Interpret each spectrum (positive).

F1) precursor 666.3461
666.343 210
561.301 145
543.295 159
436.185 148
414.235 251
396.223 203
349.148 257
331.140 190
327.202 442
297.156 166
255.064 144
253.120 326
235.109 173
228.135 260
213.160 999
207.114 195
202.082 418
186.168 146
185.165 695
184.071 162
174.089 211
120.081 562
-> C30H48N7O10+; most likely C30H47N7O10 as [M+H]+. No structure assigned. Likely class: Polypeptides. RT = 3.2 min.
Possible structures for C30H47N7O10 [M+H]+ (probability): CC(C)CC(NC(=O)C(N)C(C)C)C(=O)NC(CC(N)=O)C(=O)NC(CO)C(=O)NC(Cc1ccccc1)C(=O)NC(CO)C(=O)O (in silico), p=0.13; not listed, p=0.87
Peak assignments: 666.343 = C30H48N7O10+ (precursor); 561.301 = C24H43N5O10+•; 436.185 = C21H28N2O8+•; 396.223 = C17H34NO9+; 349.148 = C11H21N6O7+; 297.156 = C13H21N4O4+; 255.064 = C11H7N6O2+; 253.120 = C13H13N6+; 235.109 = C12H15N2O3+; 228.135 = C10H18N3O3+; 213.160 = C11H21N2O2+; 202.082 = C7H12N3O4+; 185.165 = C10H21N2O+; 184.071 = C7H10N3O3+; 120.081 = C8H10N+

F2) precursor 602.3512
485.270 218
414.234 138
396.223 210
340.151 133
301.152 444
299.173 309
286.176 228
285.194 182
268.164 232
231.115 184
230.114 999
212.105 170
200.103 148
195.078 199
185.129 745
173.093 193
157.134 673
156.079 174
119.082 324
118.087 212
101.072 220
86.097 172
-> C26H48N7O9+; most likely C26H47N7O9 as [M+H]+. No structure assigned. RT = 3.1 min.
Peak assignments: 396.223 = C17H34NO9+; 340.151 = C15H22N3O6+; 301.152 = C12H21N4O5+; 299.173 = C13H23N4O4+; 286.176 = C13H24N3O4+; 230.114 = C9H16N3O4+; 200.103 = C8H14N3O3+; 195.078 = C12H9N3+•; 185.129 = C9H17N2O2+; 173.093 = C7H13N2O3+; 157.134 = C8H17N2O+; 119.082 = C4H11N2O2+; 118.087 = C5H12NO2+; 101.072 = C4H9N2O+; 86.097 = C5H12N+

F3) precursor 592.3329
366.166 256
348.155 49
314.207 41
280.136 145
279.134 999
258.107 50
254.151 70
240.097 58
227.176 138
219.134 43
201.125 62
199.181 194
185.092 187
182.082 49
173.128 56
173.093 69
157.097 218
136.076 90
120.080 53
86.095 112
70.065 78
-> C29H46N5O8+; most likely C29H45N5O8 as [M+H]+. No structure assigned. Likely class: Polypeptides. RT = 3.4 min.
Possible structures for C29H45N5O8 [M+H]+ (probability): CCC(C)C(N)C(=O)NC(C(=O)NC(CO)C(=O)N1CCCC1C(=O)NC(Cc1ccc(O)cc1)C(=O)O)C(C)CC (in silico), p=0.05; CC(C)CC(N)C(=O)NC(CC(C)C)C(=O)NC(CO)C(=O)N1CCCC1C(=O)NC(Cc1ccc(O)cc1)C(=O)O (in silico), p=0.04; CCC(C)C(NC(=O)C(N)CC(C)C)C(=O)NC(CO)C(=O)N1CCCC1C(=O)NC(Cc1ccc(O)cc1)C(=O)O (in silico), p=0.03; not listed, p=0.88
Peak assignments: 366.166 = C17H24N3O6+; 348.155 = C17H22N3O5+; 279.134 = C14H19N2O4+; 254.151 = C12H20N3O3+; 240.097 = C10H14N3O4+; 227.176 = C12H23N2O2+; 219.134 = C9H19N2O4+; 199.181 = C11H23N2O+; 185.092 = C8H13N2O3+; 182.082 = C9H12NO3+; 173.128 = C8H17N2O2+; 173.093 = C7H13N2O3+; 157.097 = C7H13N2O2+; 136.076 = C8H10NO+; 120.080 = C8H10N+; 70.065 = C4H8N+

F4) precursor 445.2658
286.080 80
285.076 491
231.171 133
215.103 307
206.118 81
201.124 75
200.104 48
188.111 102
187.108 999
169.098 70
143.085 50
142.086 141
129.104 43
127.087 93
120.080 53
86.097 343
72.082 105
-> C20H37N4O7+; most likely C20H36N4O7 as [M+H]+. No structure assigned. Likely class: Polypeptides. RT = 3.4 min.
Possible structures for C20H36N4O7 [M+H]+ (probability): CC(C)CC(NC(=O)C(NC(=O)C(N)CC(=O)O)C(C)C)C(=O)NC(C(=O)O)C(C)C (in silico), p=0.16; CCC(C)C(NC(=O)C(NC(=O)C(N)CC(=O)O)C(C)C)C(=O)NC(C(=O)O)C(C)C (in silico), p=0.05; not listed, p=0.79
Peak assignments: 231.171 = C11H23N2O3+; 215.103 = C9H15N2O4+; 206.118 = C12H16NO2+; 201.124 = C9H17N2O3+; 200.104 = C8H14N3O3+; 187.108 = C8H15N2O3+; 169.098 = C8H13N2O2+; 142.086 = C7H12NO2+; 127.087 = C6H11N2O+; 120.080 = C8H10N+; 86.097 = C5H12N+; 72.082 = C4H10N+

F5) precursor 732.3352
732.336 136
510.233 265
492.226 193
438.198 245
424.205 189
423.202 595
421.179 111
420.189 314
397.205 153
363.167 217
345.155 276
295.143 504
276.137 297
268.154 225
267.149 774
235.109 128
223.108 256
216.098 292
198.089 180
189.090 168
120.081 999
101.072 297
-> C37H46N7O9+; most likely C37H45N7O9 as [M+H]+. No structure assigned. Likely class: Polypeptides. RT = 3.7 min.
Possible structures for C37H45N7O9 [M+H]+ (probability): NC(=O)CCC(NC(=O)C(Cc1ccccc1)NC(=O)C(N)Cc1ccccc1)C(=O)NC(CO)C(=O)NC(Cc1ccccc1)C(=O)NCC(=O)O (in silico), p=0.22; not listed, p=0.78
Peak assignments: 732.336 = C37H46N7O9+ (precursor); 421.179 = C27H23N3O2+•; 420.189 = C19H26N5O6+; 397.205 = C13H29N6O8+; 363.167 = C17H23N4O5+; 276.137 = C17H16N4+•; 267.149 = C17H19N2O+; 235.109 = C12H15N2O3+; 223.108 = C11H15N2O3+; 216.098 = C8H14N3O4+; 198.089 = C10H14O4+•; 189.090 = C12H13O2+; 120.081 = C8H10N+; 101.072 = C4H9N2O+

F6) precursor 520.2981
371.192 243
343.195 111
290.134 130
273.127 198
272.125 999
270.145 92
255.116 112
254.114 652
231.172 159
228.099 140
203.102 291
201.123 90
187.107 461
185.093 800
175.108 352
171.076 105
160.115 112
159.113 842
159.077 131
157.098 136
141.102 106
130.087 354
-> C22H42N5O9+; most likely C22H41N5O9 as [M+H]+. No structure assigned. Likely class: Carboxylic acids and derivatives. RT = 3.1 min.
Peak assignments: 371.192 = C16H27N4O6+; 290.134 = C11H20N3O6+; 272.125 = C11H18N3O5+; 270.145 = C12H20N3O4+; 254.114 = C11H16N3O4+; 228.099 = C9H14N3O4+; 187.107 = C8H15N2O3+; 185.093 = C8H13N2O3+; 175.108 = C7H15N2O3+; 159.113 = C7H15N2O2+; 159.077 = C6H11N2O3+; 157.098 = C7H13N2O2+; 141.102 = C7H13N2O+; 130.087 = C6H12NO2+

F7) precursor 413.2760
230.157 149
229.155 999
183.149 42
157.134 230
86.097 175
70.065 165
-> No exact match. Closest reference: diprotin A, CCC(C)C(N)C(=O)N1CCCC1C(=O)NC(C(=O)O)C(C)CC ([M+H]+ 342.2387), shifted by +71.0371 (+C3H5NO). Formula C20H36N4O5, [M+H]+. The formula is firmer than the structure. RT = 3.5 min.
Peak assignments: 229.155 = C11H21N2O3+; 183.149 = C10H19N2O+; 157.134 = C8H17N2O+; 86.097 = C5H12N+; 70.065 = C4H8N+

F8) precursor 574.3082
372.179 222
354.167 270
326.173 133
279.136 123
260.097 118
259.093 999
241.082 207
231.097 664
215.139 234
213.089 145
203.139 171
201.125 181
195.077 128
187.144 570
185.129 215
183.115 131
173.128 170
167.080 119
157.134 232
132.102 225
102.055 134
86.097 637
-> C25H44N5O10+; most likely C25H43N5O10 as [M+H]+. No structure assigned. RT = 3.6 min.
Peak assignments: 372.179 = C18H28O8+•; 354.167 = C16H24N3O6+; 326.173 = C17H26O6+•; 259.093 = C10H15N2O6+; 241.082 = C10H13N2O5+; 231.097 = C7H13N5O4+•; 215.139 = C10H19N2O3+; 203.139 = C9H19N2O3+; 201.125 = C12H15N3+•; 195.077 = C9H11N2O3+; 187.144 = C9H19N2O2+; 185.129 = C9H17N2O2+; 173.128 = C8H17N2O2+; 167.080 = C6H9N5O+•; 157.134 = C8H17N2O+; 132.102 = C6H14NO2+; 102.055 = C4H8NO2+; 86.097 = C5H12N+

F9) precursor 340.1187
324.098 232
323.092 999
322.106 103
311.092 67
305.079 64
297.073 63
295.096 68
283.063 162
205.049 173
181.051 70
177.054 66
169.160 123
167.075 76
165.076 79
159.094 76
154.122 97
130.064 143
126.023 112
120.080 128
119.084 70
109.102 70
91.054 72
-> Composition C19H18NO5+; not identified further. RT = 3.8 min.
Peak assignments: 323.092 = C19H15O5+ loss of NH3; 311.092 = C18H15O5+ loss of CH3N; 205.049 = C11H9O4+; 181.051 = C9H9O4+; 177.054 = C10H9O3+; 91.054 = C7H7+

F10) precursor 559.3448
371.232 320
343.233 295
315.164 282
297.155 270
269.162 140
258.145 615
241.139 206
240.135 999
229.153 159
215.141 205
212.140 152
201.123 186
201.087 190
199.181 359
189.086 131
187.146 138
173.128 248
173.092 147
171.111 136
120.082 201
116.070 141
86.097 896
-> C25H47N6O8+; most likely C25H46N6O8 as [M+H]+. No structure assigned. RT = 3.6 min.
Peak assignments: 371.232 = C19H33NO6+•; 269.162 = C12H21N4O3+; 258.145 = C11H20N3O4+; 240.135 = C11H18N3O3+; 212.140 = C10H18N3O2+; 201.087 = C8H13N2O4+; 199.181 = C11H23N2O+; 189.086 = C7H13N2O4+; 173.128 = C8H17N2O2+; 173.092 = C7H13N2O3+; 120.082 = C8H10N+; 116.070 = C5H10NO2+; 86.097 = C5H12N+

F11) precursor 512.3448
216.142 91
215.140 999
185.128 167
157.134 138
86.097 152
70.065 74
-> Composition C25H46N5O6+; not identified further. Likely class: Polypeptides. RT = 3.8 min.
Peak assignments: 215.140 = C10H19N2O3+; 185.128 = C9H17N2O2+; 157.134 = C8H17N2O+; 86.097 = C5H12N+; 70.065 = C4H8N+

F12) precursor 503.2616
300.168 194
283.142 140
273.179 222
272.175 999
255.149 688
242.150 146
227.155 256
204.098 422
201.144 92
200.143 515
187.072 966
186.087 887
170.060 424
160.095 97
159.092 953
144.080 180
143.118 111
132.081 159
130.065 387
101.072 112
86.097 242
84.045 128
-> C24H35N6O6+; most likely C24H34N6O6 as [M+H]+. No structure assigned. Likely class: Polypeptides. RT = 3.2 min.
Possible structures for C24H34N6O6 [M+H]+ (probability): CC(C)CC(NC(=O)C(N)Cc1c[nH]c2ccccc12)C(=O)NC(CCC(N)=O)C(=O)NCC(=O)O (in silico), p=0.14; CCC(C)C(NC(=O)C(N)Cc1c[nH]c2ccccc12)C(=O)NC(CCC(N)=O)C(=O)NCC(=O)O (in silico), p=0.05; not listed, p=0.81
Peak assignments: 300.168 = C14H24N2O5+•; 272.175 = C14H20N6+•; 255.149 = C16H19N2O+; 242.150 = C11H20N3O3+; 227.155 = C15H19N2+; 204.098 = C7H14N3O4+; 200.143 = C14H18N+; 186.087 = C7H12N3O3+; 170.060 = C11H8NO+; 159.092 = C10H11N2+; 144.080 = C10H10N+; 143.118 = C7H15N2O+; 132.081 = C9H10N+; 130.065 = C9H8N+; 86.097 = C5H12N+; 84.045 = C4H6NO+

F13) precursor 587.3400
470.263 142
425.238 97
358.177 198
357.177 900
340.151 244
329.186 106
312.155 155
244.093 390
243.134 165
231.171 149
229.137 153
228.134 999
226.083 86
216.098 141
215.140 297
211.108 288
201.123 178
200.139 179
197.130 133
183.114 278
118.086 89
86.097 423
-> C26H47N6O9+; most likely C26H46N6O9 as [M+H]+. No structure assigned. RT = 3.4 min.
Peak assignments: 357.177 = C15H25N4O6+; 340.151 = C15H22N3O6+; 312.155 = C14H22N3O5+; 244.093 = C9H14N3O5+; 243.134 = C11H19N2O4+; 231.171 = C11H23N2O3+; 228.134 = C10H18N3O3+; 226.083 = C9H12N3O4+; 216.098 = C8H14N3O4+; 215.140 = C10H19N2O3+; 211.108 = C10H15N2O3+; 201.123 = C9H17N2O3+; 197.130 = C10H17N2O2+; 183.114 = C9H15N2O2+; 118.086 = C5H12NO2+; 86.097 = C5H12N+

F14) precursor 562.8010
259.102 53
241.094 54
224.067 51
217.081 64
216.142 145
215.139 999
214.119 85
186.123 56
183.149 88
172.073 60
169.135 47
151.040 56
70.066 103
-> No annotation. RT = 3.9 min

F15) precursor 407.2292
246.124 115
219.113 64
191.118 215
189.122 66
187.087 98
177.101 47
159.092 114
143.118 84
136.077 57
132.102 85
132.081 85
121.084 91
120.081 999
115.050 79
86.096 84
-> C20H31N4O5+; most likely C20H30N4O5 as [M+H]+. No structure assigned. Likely class: Polypeptides. RT = 3.6 min.
Peak assignments: 246.124 = C13H16N3O2+; 219.113 = C12H15N2O2+; 191.118 = C11H15N2O+; 187.087 = C11H11N2O+; 159.092 = C10H11N2+; 143.118 = C7H15N2O+; 136.077 = C8H10NO+; 132.102 = C6H14NO2+; 132.081 = C9H10N+; 120.081 = C8H10N+; 115.050 = C4H7N2O2+; 86.096 = C5H12N+

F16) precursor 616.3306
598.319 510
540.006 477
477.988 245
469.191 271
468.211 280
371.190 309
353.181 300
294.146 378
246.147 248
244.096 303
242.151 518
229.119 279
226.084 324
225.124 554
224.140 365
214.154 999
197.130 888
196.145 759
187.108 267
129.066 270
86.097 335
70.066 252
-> C26H46N7O10+; most likely C26H45N7O10 as [M+H]+. No structure assigned. RT = 3.2 min.
Peak assignments: 598.319 = C26H44N7O9+ loss of H2O; 469.191 = C18H27N7O8+•; 353.181 = C15H29O9+; 246.147 = C11H16N7+; 244.096 = C12H12N4O2+•; 242.151 = C11H20N3O3+; 229.119 = C10H17N2O4+; 226.084 = C10H8N7+; 225.124 = C11H17N2O3+; 224.140 = C11H18N3O2+; 196.145 = C10H18N3O+; 187.108 = C8H15N2O3+; 129.066 = C5H9N2O2+; 86.097 = C5H12N+; 70.066 = C4H8N+

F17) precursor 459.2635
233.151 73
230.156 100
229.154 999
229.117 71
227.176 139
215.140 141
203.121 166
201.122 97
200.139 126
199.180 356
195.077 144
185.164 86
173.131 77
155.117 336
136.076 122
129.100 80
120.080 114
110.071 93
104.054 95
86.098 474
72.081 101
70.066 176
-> C21H39N4O5S+; most likely C21H38N4O5S as [M+H]+. No structure assigned. RT = 3.5 min.
Peak assignments: 229.154 = C11H21N2O3+; 227.176 = C12H23N2O2+; 215.140 = C10H19N2O3+; 200.139 = C9H18N3O2+; 199.180 = C11H23N2O+; 195.077 = C9H11N2O3+; 185.164 = C10H21N2O+; 155.117 = C8H15N2O+; 136.076 = C8H10NO+; 120.080 = C8H10N+; 110.071 = C5H8N3+; 104.054 = C4H10NS+; 72.081 = C4H10N+; 70.066 = C4H8N+

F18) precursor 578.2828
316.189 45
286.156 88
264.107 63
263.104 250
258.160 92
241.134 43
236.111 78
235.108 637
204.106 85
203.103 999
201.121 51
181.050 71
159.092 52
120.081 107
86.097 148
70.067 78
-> C27H40N5O9+; most likely C27H39N5O9 as [M+H]+. No structure assigned. Likely class: Polypeptides. RT = 3.5 min.
Possible structures for C27H39N5O9 [M+H]+ (probability): CC(C)CC(NC(=O)C(Cc1ccccc1)NC(=O)C(N)CC(=O)O)C(=O)N1CCCC1C(=O)NC(CO)C(=O)O (in silico), p=0.11; CCC(C)C(NC(=O)C(Cc1ccccc1)NC(=O)C(N)CC(=O)O)C(=O)N1CCCC1C(=O)NC(CO)C(=O)O (in silico), p=0.07; not listed, p=0.82
Peak assignments: 286.156 = C16H20N3O2+; 263.104 = C13H15N2O4+; 258.160 = C15H20N3O+; 241.134 = C15H17N2O+; 235.108 = C12H15N2O3+; 203.103 = C8H15N2O4+; 181.050 = C9H9O4+; 159.092 = C10H11N2+; 120.081 = C8H10N+; 86.097 = C5H12N+

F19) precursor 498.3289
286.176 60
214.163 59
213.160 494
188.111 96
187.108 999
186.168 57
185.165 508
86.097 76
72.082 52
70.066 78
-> C24H44N5O6+; most likely C24H43N5O6 as [M+H]+. No structure assigned. Likely class: Polypeptides. RT = 3.3 min.
Peak assignments: 286.176 = C13H24N3O4+; 213.160 = C11H21N2O2+; 187.108 = C8H15N2O3+; 185.165 = C10H21N2O+; 86.097 = C5H12N+; 72.082 = C4H10N+; 70.066 = C4H8N+

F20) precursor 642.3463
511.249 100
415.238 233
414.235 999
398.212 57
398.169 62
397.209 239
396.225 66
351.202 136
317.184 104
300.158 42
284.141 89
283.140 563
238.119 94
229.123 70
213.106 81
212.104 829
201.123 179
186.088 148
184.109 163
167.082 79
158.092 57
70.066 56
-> C28H48N7O10+; most likely C28H47N7O10 as [M+H]+. No structure assigned. RT = 3.5 min.
Peak assignments: 414.235 = C18H32N5O6+; 397.209 = C18H29N4O6+; 396.225 = C18H30N5O5+; 300.158 = C14H18N7O+; 238.119 = C11H16N3O3+; 229.123 = C15H17O2+; 212.104 = C9H14N3O3+; 201.123 = C9H17N2O3+; 186.088 = C7H12N3O3+; 184.109 = C8H14N3O2+; 167.082 = C8H11N2O2+; 70.066 = C4H8N+

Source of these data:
Sample origin: Acinonyx jubatus
MS platform: maXis
Study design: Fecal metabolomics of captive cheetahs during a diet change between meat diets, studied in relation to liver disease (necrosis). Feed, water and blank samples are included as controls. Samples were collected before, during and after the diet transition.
Health: healthy
Treatment: diet change to new meat diet
Method: C18 positive ESI maXis
Material: feces
Data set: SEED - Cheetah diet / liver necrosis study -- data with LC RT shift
